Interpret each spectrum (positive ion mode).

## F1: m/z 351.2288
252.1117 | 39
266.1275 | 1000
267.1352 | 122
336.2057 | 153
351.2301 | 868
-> No annotation. RT 18.7 min.

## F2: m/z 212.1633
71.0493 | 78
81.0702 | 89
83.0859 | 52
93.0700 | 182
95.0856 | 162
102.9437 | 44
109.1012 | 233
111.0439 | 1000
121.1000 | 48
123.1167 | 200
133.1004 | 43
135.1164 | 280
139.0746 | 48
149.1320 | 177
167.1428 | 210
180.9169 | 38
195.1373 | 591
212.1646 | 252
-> Likely formula C12H18O2 ([M+NH4]+, ion C12H22NO2+). RT 18.7 min.
Peak formulas, by exact mass: 212.1646 = precursor | 195.1373 = C12H19O2+ | 167.1428 = C11H19O+ | 149.1320 = C11H17+ | 139.0746 = C8H11O2+ | 135.1164 = C10H15+ | 133.1004 = C10H13+ | 123.1167 = C9H15+ | 121.1000 = C9H13+ | 111.0439 = C6H7O2+ | 109.1012 = C8H13+ | 95.0856 = C7H11+ | 93.0700 = C7H9+ | 83.0859 = C6H11+ | 81.0702 = C6H9+ | 71.0493 = C4H7O+

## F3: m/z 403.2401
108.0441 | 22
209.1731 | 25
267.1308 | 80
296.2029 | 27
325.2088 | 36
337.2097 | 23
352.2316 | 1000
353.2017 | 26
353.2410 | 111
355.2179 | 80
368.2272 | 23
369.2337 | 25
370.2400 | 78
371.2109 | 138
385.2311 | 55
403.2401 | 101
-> Not annotated. RT 18.7 min.

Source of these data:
Sample origin: Pseudovibrio ascidiaceicola
Instrument: Q Exactive Plus
Preparation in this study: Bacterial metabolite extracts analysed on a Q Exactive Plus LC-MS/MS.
Setting: Wadden Sea isolate
Material: bacterial metabolite extract
Data set: microbeMASST submission MPI Bremen
